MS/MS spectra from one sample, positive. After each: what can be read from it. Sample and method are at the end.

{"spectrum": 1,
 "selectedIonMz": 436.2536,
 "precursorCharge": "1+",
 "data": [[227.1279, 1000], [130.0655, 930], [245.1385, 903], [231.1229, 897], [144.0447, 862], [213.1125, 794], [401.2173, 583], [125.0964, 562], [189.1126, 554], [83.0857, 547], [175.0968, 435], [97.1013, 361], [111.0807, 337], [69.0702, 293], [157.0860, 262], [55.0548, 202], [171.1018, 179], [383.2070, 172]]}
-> The ion is C20H38NO9+. Class: Glycerolipids. RT = 229 s.
Annotated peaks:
- 55.0548: C4H7+
- 69.0702: C5H9+
- 83.0857: C6H11+
- 97.1013: C7H13+
- 111.0807: C7H11O+
- 125.0964: C8H13O+
- 157.0860: C8H13O3+
- 171.1018: C9H15O3+
- 175.0968: C8H15O4+
- 189.1126: C9H17O4+
- 213.1125: C11H17O4+
- 227.1279: C12H19O4+
- 231.1229: C11H19O5+
- 245.1385: C12H21O5+
- 383.2070: C20H31O7+
- 401.2173: C20H33O8+

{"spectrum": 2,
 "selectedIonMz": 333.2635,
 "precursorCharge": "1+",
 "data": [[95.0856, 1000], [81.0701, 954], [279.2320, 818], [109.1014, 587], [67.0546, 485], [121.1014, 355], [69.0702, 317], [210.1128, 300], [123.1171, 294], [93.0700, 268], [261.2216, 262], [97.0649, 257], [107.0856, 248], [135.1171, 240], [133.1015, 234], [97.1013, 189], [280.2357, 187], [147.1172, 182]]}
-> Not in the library, but it fragments like FA 18:1;O2 offset by +18.0106 = +H2O. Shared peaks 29, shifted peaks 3. That gives C18H37O5+. Reads as water added: a hydrated form, or a less dehydrated ion of the same compound. Treat the relationship as a lead only. RT = 229 s.
Annotated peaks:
- 67.0546: C5H7+
- 69.0702: C5H9+
- 81.0701: C6H9+
- 93.0700: C7H9+
- 95.0856: C7H11+
- 97.0649: C6H9O+
- 97.1013: C7H13+
- 107.0856: C8H11+
- 109.1014: C8H13+
- 121.1014: C9H13+
- 123.1171: C9H15+
- 135.1171: C10H15+
- 147.1172: C11H15+
- 261.2216: C18H29O+
- 279.2320: C18H31O2+

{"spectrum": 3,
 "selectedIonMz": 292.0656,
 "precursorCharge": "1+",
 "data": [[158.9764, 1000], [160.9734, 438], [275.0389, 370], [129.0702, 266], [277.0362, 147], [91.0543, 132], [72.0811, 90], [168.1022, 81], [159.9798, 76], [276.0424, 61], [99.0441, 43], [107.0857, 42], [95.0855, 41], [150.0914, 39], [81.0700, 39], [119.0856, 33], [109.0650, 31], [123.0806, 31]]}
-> The ion is C16H16Cl2N+. RT = 231 s.
Annotated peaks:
- 72.0811: C4H10N+
- 91.0543: C7H7+
- 95.0855: C7H11+
- 107.0857: C8H11+
- 129.0702: C10H9+
- 158.9764: C7H5Cl2+
- 275.0389: C16H13Cl2+

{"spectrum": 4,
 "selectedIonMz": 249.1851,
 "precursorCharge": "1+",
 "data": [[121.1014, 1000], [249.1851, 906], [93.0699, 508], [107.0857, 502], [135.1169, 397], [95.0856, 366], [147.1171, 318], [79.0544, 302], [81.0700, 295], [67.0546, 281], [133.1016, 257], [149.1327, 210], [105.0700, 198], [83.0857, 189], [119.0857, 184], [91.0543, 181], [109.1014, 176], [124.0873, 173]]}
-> The ion is C16H25O2+. RT = 236 s.
Annotated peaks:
- 67.0546: C5H7+
- 79.0544: C6H7+
- 81.0700: C6H9+
- 83.0857: C6H11+
- 91.0543: C7H7+
- 93.0699: C7H9+
- 95.0856: C7H11+
- 105.0700: C8H9+
- 107.0857: C8H11+
- 109.1014: C8H13+
- 119.0857: C9H11+
- 121.1014: C9H13+
- 133.1016: C10H13+
- 135.1169: C10H15+
- 147.1171: C11H15+
- 149.1327: C11H17+
- 249.1851: precursor

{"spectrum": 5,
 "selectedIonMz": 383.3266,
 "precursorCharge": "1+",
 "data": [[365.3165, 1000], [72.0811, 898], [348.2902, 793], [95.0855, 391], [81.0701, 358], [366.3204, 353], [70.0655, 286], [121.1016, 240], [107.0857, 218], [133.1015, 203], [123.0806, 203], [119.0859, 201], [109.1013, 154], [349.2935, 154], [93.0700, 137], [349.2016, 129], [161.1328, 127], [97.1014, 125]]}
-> Likely formula C22H42N2O3 ([M+H]+, ion C22H43N2O3+). RT = 237 s.
Annotated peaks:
- 70.0655: C4H8N+
- 72.0811: C4H10N+
- 81.0701: C6H9+
- 93.0700: C7H9+
- 95.0855: C7H11+
- 97.1014: C7H13+
- 107.0857: C8H11+
- 109.1013: C8H13+
- 119.0859: C9H11+
- 121.1016: C9H13+
- 123.0806: C8H11O+
- 133.1015: C10H13+
- 161.1328: C12H17+
- 348.2902: C22H38NO2+
- 365.3165: C22H41N2O2+

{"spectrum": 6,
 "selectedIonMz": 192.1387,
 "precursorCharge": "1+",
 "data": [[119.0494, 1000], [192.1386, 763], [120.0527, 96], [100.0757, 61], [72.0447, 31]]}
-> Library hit: DEET; C12H17NO; [M+H]+; CCN(CC)C(=O)c1cccc(C)c1. Belongs to Benzenoids / Benzene and substituted derivatives. RT = 239 s.
Annotated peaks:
- 72.0447: C3H6NO+
- 100.0757: C5H10NO+ (*C(=O)N(CC)CC)
- 119.0494: C8H7O+ (*C(=O)c1cccc(C)c1)
- 192.1386: precursor

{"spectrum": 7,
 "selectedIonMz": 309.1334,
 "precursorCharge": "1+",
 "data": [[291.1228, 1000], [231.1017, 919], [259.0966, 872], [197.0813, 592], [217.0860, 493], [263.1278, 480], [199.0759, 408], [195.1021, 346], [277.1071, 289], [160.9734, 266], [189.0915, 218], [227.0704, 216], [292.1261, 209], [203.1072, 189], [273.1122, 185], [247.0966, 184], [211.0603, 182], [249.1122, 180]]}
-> Likely formula C16H20O6 ([M+H]+, ion C16H21O6+). Class: Prenol lipids. RT = 239 s.
Annotated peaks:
- 189.0915: C12H13O2+
- 195.1021: C11H15O3+
- 197.0813: C10H13O4+
- 199.0759: C13H11O2+
- 203.1072: C13H15O2+
- 211.0603: C10H11O5+
- 217.0860: C13H13O3+
- 227.0704: C14H11O3+
- 231.1017: C14H15O3+
- 247.0966: C14H15O4+
- 249.1122: C14H17O4+
- 259.0966: C15H15O4+
- 263.1278: C15H19O4+
- 273.1122: C16H17O4+
- 277.1071: C15H17O5+
- 291.1228: C16H19O5+
Ranked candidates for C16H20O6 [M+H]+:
- 0.30 COC1=C(OC)C(=O)C(CCC2(C)CCC(=O)O2)=C(C)C1=O
- 0.17 COC1=C(OC)C(=O)C(CC=C(C)CCC(=O)O)=C(C)C1=O
- 0.09 COCC12C(=O)C(OC)=CC(=O)C1CC=C(C)C2CC(=O)O
- 0.04 C=CCC1=C(C(C)(C)CC(=O)O)C(=O)C(OC)=C(OC)C1=O
- 0.40 something else

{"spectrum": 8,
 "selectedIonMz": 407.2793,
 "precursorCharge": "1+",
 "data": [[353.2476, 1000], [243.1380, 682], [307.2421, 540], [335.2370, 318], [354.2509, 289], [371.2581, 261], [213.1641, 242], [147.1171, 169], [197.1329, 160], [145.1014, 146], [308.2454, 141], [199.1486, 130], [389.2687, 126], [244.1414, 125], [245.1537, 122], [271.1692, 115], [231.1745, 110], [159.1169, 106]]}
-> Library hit: 3-alpha-7-beta-12-keto; C24H38O5; [M+H]+; CC(CCC(=O)O)C1CCC2C3C(O)CC4CC(O)CCC4(C)C3CC(=O)C12C. Regioisomers cannot be ruled out by MS2. Belongs to Lipids and lipid-like molecules / Steroids and steroid derivatives. RT = 241 s.
Annotated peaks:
- 145.1014: C11H13+
- 147.1171: C11H15+
- 159.1169: C12H15+
- 197.1329: C15H17+
- 199.1486: C15H19+
- 213.1641: C16H21+
- 231.1745: C16H23O+
- 245.1537: C16H21O2+
- 307.2421: C23H31+
- 335.2370: C24H31O+
- 353.2476: C24H33O2+
- 371.2581: C24H35O3+
- 389.2687: C24H37O4+

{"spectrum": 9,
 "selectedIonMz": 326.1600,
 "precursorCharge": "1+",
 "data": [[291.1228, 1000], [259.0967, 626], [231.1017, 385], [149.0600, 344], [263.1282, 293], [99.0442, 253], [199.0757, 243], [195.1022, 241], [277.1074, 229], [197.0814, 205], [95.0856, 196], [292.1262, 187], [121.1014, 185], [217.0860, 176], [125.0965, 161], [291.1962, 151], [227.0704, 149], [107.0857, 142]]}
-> Likely formula C16H20O6 ([M+NH4]+, ion C16H24NO6+). RT = 241 s.
Annotated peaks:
- 95.0856: C7H11+
- 99.0442: C5H7O2+
- 107.0857: C8H11+
- 121.1014: C9H13+
- 125.0965: C8H13O+
- 149.0600: C9H9O2+
- 195.1022: C11H15O3+
- 197.0814: C10H13O4+
- 199.0757: C13H11O2+
- 217.0860: C13H13O3+
- 227.0704: C14H11O3+
- 231.1017: C14H15O3+
- 259.0967: C15H15O4+
- 263.1282: C15H19O4+
- 277.1074: C15H17O5+
- 291.1228: C16H19O5+
Ranked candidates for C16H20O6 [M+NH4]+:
- 0.16 COC1=C(OC)C(=O)C(CCC2(C)CCC(=O)O2)=C(C)C1=O
- 0.08 COC1=C(OC)C(=O)C(CC=C(C)CCC(=O)O)=C(C)C1=O
- 0.76 something else

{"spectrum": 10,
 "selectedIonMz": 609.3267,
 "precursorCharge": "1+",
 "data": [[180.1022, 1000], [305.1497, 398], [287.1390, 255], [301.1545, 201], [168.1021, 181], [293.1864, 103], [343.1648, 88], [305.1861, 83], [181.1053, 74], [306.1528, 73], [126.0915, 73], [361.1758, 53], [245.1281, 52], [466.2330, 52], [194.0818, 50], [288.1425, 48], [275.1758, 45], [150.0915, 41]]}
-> Likely formula C33H44N4O7 ([M+H]+, ion C33H45N4O7+). Class: Tetrapyrroles and derivatives. RT = 241 s.
Annotated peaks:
- 126.0915: C7H12NO+
- 150.0915: C9H12NO+
- 168.1021: C9H14NO2+
- 180.1022: C10H14NO2+
- 194.0818: C10H12NO3+
- 245.1281: C14H17N2O2+
- 275.1758: C16H23N2O2+
- 287.1390: C16H19N2O3+
- 293.1864: C16H25N2O3+
- 301.1545: C17H21N2O3+
- 305.1497: C16H21N2O4+
- 305.1861: C17H25N2O3+
- 343.1648: C19H23N2O4+
- 361.1758: C19H25N2O5+
- 466.2330: C26H32N3O5+

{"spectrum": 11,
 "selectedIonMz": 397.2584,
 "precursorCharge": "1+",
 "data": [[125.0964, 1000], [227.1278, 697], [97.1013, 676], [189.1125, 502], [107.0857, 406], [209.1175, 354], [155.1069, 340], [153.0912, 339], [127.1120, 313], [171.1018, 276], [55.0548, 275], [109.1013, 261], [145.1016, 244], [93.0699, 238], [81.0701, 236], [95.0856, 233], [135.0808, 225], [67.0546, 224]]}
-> Precursor ion composition C22H37O6+; no structure assigned. RT = 242 s.
Annotated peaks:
- 55.0548: C4H7+
- 67.0546: C5H7+
- 81.0701: C6H9+
- 93.0699: C7H9+
- 95.0856: C7H11+
- 97.1013: C7H13+
- 107.0857: C8H11+
- 109.1013: C8H13+
- 125.0964: C8H13O+
- 127.1120: C8H15O+
- 135.0808: C9H11O+
- 145.1016: C11H13+
- 153.0912: C9H13O2+
- 155.1069: C9H15O2+
- 171.1018: C9H15O3+
- 189.1125: C9H17O4+
- 209.1175: C12H17O3+
- 227.1278: C12H19O4+

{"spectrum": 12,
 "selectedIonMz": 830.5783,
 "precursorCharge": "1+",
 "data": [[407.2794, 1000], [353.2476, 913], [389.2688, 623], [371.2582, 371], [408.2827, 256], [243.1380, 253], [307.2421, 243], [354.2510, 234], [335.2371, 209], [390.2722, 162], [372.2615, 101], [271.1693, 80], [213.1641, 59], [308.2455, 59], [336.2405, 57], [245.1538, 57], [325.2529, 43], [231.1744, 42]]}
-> Likely formula C24H38O5 ([2M+NH4]+, ion C48H80NO10+). This ion alone may not settle the call. RT = 243 s.
Annotated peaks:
- 213.1641: C16H21+
- 231.1744: C16H23O+
- 243.1380: C16H19O2+
- 245.1538: C16H21O2+
- 271.1693: C18H23O2+
- 307.2421: C23H31+
- 325.2529: C23H33O+
- 335.2371: C24H31O+
- 353.2476: C24H33O2+
- 371.2582: C24H35O3+
- 389.2688: C24H37O4+
- 407.2794: C24H39O5+

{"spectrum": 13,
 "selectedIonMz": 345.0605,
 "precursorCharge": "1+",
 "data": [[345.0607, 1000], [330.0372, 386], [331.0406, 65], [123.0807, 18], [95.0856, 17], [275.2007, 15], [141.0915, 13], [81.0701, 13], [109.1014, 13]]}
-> The ion is C17H13O8+. RT = 243 s.
Annotated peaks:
- 330.0372: C16H10O8+•
- 345.0607: precursor

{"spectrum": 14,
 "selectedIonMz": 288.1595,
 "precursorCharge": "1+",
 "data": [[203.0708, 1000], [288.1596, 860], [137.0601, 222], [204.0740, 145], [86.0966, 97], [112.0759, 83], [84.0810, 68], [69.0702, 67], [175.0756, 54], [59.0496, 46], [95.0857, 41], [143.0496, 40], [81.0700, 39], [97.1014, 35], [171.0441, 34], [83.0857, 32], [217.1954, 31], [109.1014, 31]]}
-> The ion is C17H22NO3+. Class: Phenols. RT = 243 s.
Annotated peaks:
- 59.0496: C3H7O+
- 69.0702: C5H9+
- 84.0810: C5H10N+
- 86.0966: C5H12N+
- 95.0857: C7H11+
- 112.0759: C6H10NO+
- 137.0601: C8H9O2+
- 143.0496: C10H7O+
- 175.0756: C11H11O2+
- 203.0708: C12H11O3+
- 288.1596: precursor

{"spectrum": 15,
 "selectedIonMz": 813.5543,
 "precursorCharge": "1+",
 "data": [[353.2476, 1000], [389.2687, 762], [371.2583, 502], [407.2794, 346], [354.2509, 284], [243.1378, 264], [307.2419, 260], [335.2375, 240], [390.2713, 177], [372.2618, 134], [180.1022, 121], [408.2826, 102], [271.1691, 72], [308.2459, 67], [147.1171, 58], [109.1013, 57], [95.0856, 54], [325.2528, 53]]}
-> The ion is C48H77O10+. Class: Steroids and steroid derivatives. RT = 244 s.
Annotated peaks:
- 95.0856: C7H11+
- 109.1013: C8H13+
- 147.1171: C11H15+
- 243.1378: C16H19O2+
- 271.1691: C18H23O2+
- 307.2419: C23H31+
- 325.2528: C23H33O+
- 335.2375: C24H31O+
- 353.2476: C24H33O2+
- 371.2583: C24H35O3+
- 389.2687: C24H37O4+
- 407.2794: C24H39O5+

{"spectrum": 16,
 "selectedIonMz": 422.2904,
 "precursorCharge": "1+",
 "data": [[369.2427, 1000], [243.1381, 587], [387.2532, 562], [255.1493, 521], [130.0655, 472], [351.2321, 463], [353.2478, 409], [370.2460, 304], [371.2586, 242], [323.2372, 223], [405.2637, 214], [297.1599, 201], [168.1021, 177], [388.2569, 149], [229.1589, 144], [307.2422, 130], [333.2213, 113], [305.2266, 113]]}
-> The ion is C24H40NO5+. Class: Steroids and steroid derivatives. RT = 249 s.
Annotated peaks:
- 168.1021: C9H14NO2+
- 229.1589: C16H21O+
- 305.2266: C23H29+
- 307.2422: C23H31+
- 323.2372: C23H31O+
- 333.2213: C24H29O+
- 351.2321: C24H31O2+
- 369.2427: C24H33O3+
- 387.2532: C24H35O4+
- 405.2637: C24H37O5+

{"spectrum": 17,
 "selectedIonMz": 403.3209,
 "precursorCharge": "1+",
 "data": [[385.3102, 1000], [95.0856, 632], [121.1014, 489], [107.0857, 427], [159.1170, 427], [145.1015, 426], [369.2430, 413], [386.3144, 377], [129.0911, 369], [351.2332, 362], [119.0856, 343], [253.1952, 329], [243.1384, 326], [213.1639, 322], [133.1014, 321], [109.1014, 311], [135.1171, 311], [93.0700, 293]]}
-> The ion is C26H43O3+. Class: Steroids and steroid derivatives. RT = 250 s.
Annotated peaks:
- 93.0700: C7H9+
- 95.0856: C7H11+
- 107.0857: C8H11+
- 109.1014: C8H13+
- 119.0856: C9H11+
- 121.1014: C9H13+
- 129.0911: C7H13O2+
- 133.1014: C10H13+
- 135.1171: C10H15+
- 145.1015: C11H13+
- 159.1170: C12H15+
- 213.1639: C16H21+
- 385.3102: C26H41O2+

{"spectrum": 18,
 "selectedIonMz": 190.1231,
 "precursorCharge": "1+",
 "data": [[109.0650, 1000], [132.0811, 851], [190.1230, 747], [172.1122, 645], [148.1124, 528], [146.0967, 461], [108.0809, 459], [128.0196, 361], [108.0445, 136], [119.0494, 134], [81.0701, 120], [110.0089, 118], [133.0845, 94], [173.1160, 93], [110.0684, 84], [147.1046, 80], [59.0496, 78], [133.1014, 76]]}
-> Likely formula C12H15NO ([M+H]+, ion C12H16NO+). RT = 251 s.
Annotated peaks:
- 59.0496: C3H7O+
- 81.0701: C6H9+
- 108.0445: C6H6NO+
- 108.0809: C7H10N+
- 109.0650: C7H9O+
- 119.0494: C8H7O+
- 132.0811: C9H10N+
- 133.1014: C10H13+
- 146.0967: C10H12N+
- 148.1124: C10H14N+
- 172.1122: C12H14N+
- 190.1230: precursor

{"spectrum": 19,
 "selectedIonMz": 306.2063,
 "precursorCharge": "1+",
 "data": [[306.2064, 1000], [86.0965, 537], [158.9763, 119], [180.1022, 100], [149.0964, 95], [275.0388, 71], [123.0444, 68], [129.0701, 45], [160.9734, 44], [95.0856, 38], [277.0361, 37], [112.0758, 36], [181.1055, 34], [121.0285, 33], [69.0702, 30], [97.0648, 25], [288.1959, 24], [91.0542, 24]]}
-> The ion is C18H28NO3+. RT = 252 s.
Annotated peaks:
- 69.0702: C5H9+
- 86.0965: C5H12N+
- 91.0542: C7H7+
- 95.0856: C7H11+
- 97.0648: C6H9O+
- 112.0758: C6H10NO+
- 121.0285: C7H5O2+
- 123.0444: C7H7O2+
- 129.0701: C10H9+
- 149.0964: C10H13O+
- 180.1022: C10H14NO2+
- 288.1959: C18H26NO2+
- 306.2064: precursor

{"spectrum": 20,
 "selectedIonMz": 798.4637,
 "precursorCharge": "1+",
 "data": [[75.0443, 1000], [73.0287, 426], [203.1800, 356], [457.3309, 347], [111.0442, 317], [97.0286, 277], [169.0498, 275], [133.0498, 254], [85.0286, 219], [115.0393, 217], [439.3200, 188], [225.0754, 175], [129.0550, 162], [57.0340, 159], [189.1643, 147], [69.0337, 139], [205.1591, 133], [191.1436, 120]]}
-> Likely formula C41H64O14 ([M+NH4]+, ion C41H68NO14+). RT = 252 s.
Annotated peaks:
- 57.0340: C3H5O+
- 69.0337: C4H5O+
- 73.0287: C3H5O2+
- 75.0443: C3H7O2+
- 85.0286: C4H5O2+
- 97.0286: C5H5O2+
- 111.0442: C6H7O2+
- 115.0393: C5H7O3+
- 129.0550: C6H9O3+
- 133.0498: C5H9O4+
- 169.0498: C8H9O4+
- 189.1643: C14H21+
- 191.1436: C13H19O+
- 203.1800: C15H23+
- 205.1591: C14H21O+
- 225.0754: C11H13O5+
- 439.3200: C29H43O3+
- 457.3309: C29H45O4+

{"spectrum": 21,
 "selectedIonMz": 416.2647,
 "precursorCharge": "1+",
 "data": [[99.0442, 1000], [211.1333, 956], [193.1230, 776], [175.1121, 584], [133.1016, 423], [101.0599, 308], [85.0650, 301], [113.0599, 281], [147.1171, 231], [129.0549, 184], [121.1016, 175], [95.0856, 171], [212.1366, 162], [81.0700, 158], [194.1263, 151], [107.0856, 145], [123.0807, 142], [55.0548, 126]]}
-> Likely formula C21H34O7 ([M+NH4]+, ion C21H38NO7+). RT = 255 s.
Annotated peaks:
- 55.0548: C4H7+
- 81.0700: C6H9+
- 85.0650: C5H9O+
- 95.0856: C7H11+
- 99.0442: C5H7O2+
- 101.0599: C5H9O2+
- 107.0856: C8H11+
- 113.0599: C6H9O2+
- 121.1016: C9H13+
- 123.0807: C8H11O+
- 129.0549: C6H9O3+
- 133.1016: C10H13+
- 147.1171: C11H15+
- 175.1121: C12H15O+
- 193.1230: C12H17O2+
- 211.1333: C12H19O3+

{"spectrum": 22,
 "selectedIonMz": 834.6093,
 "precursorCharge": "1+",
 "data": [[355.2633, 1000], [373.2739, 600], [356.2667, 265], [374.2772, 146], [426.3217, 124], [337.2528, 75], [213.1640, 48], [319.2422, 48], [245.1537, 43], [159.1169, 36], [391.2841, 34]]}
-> The ion is C48H84NO10+. RT = 257 s.
Annotated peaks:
- 213.1640: C16H21+
- 245.1537: C16H21O2+
- 319.2422: C24H31+
- 337.2528: C24H33O+
- 355.2633: C24H35O2+
- 373.2739: C24H37O3+
- 426.3217: C24H44NO5+

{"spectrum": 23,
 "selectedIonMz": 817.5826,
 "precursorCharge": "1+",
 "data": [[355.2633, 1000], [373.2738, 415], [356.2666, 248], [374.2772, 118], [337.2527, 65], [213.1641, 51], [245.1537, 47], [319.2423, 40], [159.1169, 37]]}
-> The ion is C48H81O10+. Class: Steroids and steroid derivatives. RT = 258 s.
Annotated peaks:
- 213.1641: C16H21+
- 245.1537: C16H21O2+
- 337.2527: C24H33O+
- 355.2633: C24H35O2+
- 373.2738: C24H37O3+
Ranked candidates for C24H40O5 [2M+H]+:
- 0.30 cholic acid, CC(CCC(=O)O)C1CCC2C3C(O)CC4CC(O)CCC4(C)C3CC(O)C12C
- 0.70 something else

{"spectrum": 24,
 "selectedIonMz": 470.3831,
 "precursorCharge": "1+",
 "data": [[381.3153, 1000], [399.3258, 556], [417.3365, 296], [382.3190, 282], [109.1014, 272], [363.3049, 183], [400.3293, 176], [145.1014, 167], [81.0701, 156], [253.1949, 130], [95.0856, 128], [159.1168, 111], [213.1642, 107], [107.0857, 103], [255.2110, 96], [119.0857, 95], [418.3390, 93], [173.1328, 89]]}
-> Likely formula C27H48O5 ([M+NH4]+, ion C27H52NO5+). Class: Steroids and steroid derivatives. RT = 261 s.
Annotated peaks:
- 81.0701: C6H9+
- 95.0856: C7H11+
- 107.0857: C8H11+
- 109.1014: C8H13+
- 119.0857: C9H11+
- 145.1014: C11H13+
- 159.1168: C12H15+
- 173.1328: C13H17+
- 213.1642: C16H21+
- 253.1949: C19H25+
- 255.2110: C19H27+
- 381.3153: C27H41O+
- 399.3258: C27H43O2+
- 417.3365: C27H45O3+
Ranked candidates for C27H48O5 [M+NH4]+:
- 0.14 5beta-Bufol, CC(CCCC(C)(O)CO)C1CCC2C3C(O)CC4CC(O)CCC4(C)C3CC(O)C12C
- 0.08 5b-Cholestane-3a,7a,12a,24,25-pentol, CC(CCC(O)C(C)(C)O)C1CCC2C3C(O)CC4CC(O)CCC4(C)C3CC(O)C12C
- 0.05 5b-Cholestane-3a,7a,12a,23R,25-pentol, CC(CC(O)CC(C)(C)O)C1CCC2C3C(O)CC4CC(O)CCC4(C)C3CC(O)C12C
- 0.04 5beta-cholestane-3alpha,7alpha,12alpha,24,26-pentol, CC(CO)C(O)CCC(C)C1CCC2C3C(O)CC4CC(O)CCC4(C)C3CC(O)C12C
- 0.69 something else

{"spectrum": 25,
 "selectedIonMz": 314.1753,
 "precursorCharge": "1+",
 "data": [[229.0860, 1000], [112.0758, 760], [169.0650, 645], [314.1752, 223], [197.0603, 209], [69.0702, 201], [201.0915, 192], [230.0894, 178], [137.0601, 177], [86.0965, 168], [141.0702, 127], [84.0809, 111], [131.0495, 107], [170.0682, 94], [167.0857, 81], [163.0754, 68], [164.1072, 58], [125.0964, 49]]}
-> The ion is C19H24NO3+. Class: Phenols. RT = 263 s.
Annotated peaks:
- 69.0702: C5H9+
- 84.0809: C5H10N+
- 86.0965: C5H12N+
- 112.0758: C6H10NO+
- 125.0964: C8H13O+
- 131.0495: C9H7O+
- 137.0601: C8H9O2+
- 141.0702: C11H9+
- 163.0754: C10H11O2+
- 164.1072: C10H14NO+
- 167.0857: C13H11+
- 169.0650: C12H9O+
- 197.0603: C13H9O2+
- 201.0915: C13H13O2+
- 229.0860: C14H13O3+
- 314.1752: precursor

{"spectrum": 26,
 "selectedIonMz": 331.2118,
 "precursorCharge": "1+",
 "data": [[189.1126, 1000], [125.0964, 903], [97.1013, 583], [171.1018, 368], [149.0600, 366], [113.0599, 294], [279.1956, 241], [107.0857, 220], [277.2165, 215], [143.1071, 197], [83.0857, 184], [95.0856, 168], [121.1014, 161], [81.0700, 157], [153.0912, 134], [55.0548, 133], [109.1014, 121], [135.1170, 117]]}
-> Likely formula C17H30O6 ([M+H]+, ion C17H31O6+). RT = 263 s.
Annotated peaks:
- 55.0548: C4H7+
- 81.0700: C6H9+
- 83.0857: C6H11+
- 95.0856: C7H11+
- 97.1013: C7H13+
- 107.0857: C8H11+
- 109.1014: C8H13+
- 113.0599: C6H9O2+
- 121.1014: C9H13+
- 125.0964: C8H13O+
- 135.1170: C10H15+
- 143.1071: C8H15O2+
- 149.0600: C9H9O2+
- 153.0912: C9H13O2+
- 171.1018: C9H15O3+
- 189.1126: C9H17O4+
Ranked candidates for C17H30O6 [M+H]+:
- 0.10 O=C(O)CCCCCCCOC(=O)CCCCCCCC(=O)O (in silico)
- 0.90 something else

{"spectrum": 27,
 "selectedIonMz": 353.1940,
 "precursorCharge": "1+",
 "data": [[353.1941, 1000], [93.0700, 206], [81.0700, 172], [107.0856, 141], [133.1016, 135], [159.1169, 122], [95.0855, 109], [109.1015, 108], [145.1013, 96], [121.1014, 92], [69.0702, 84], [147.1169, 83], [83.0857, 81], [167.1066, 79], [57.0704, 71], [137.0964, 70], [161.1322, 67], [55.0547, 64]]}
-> Likely formula C17H30O6 ([M+Na]+, ion C17H30NaO6+). This ion alone may not settle the call. RT = 264 s.
Annotated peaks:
- 55.0547: C4H7+
- 57.0704: C4H9+
- 69.0702: C5H9+
- 81.0700: C6H9+
- 83.0857: C6H11+
- 93.0700: C7H9+
- 95.0855: C7H11+
- 107.0856: C8H11+
- 109.1015: C8H13+
- 121.1014: C9H13+
- 133.1016: C10H13+
- 137.0964: C9H13O+
- 145.1013: C11H13+
- 147.1169: C11H15+
- 159.1169: C12H15+
- 161.1322: C12H17+
- 167.1066: C10H15O2+
- 353.1941: precursor

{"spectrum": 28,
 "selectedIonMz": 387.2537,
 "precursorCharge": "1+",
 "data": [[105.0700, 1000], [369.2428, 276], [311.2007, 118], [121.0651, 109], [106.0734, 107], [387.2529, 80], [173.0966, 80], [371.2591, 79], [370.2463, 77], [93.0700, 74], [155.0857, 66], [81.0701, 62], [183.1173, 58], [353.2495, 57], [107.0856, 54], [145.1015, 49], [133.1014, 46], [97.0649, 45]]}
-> The ion is C24H35O4+. Class: Steroids and steroid derivatives. RT = 265 s.
Annotated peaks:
- 81.0701: C6H9+
- 93.0700: C7H9+
- 97.0649: C6H9O+
- 105.0700: C8H9+
- 107.0856: C8H11+
- 121.0651: C8H9O+
- 133.1014: C10H13+
- 145.1015: C11H13+
- 155.0857: C12H11+
- 173.0966: C12H13O+
- 183.1173: C14H15+
- 311.2007: C21H27O2+
- 369.2428: C24H33O3+
- 387.2529: precursor

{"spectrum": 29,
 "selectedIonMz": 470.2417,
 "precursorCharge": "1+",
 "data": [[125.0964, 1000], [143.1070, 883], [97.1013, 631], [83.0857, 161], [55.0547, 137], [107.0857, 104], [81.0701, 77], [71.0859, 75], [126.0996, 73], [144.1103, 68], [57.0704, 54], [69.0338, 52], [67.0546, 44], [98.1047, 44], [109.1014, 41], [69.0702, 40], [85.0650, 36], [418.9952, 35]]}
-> Likely formula C20H36O9S ([M+NH4]+, ion C20H40NO9S+). Class: Fatty Acyls. RT = 268 s.
Annotated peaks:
- 55.0547: C4H7+
- 57.0704: C4H9+
- 67.0546: C5H7+
- 69.0338: C4H5O+
- 69.0702: C5H9+
- 71.0859: C5H11+
- 81.0701: C6H9+
- 83.0857: C6H11+
- 97.1013: C7H13+
- 107.0857: C8H11+
- 109.1014: C8H13+
- 125.0964: C8H13O+
- 143.1070: C8H15O2+
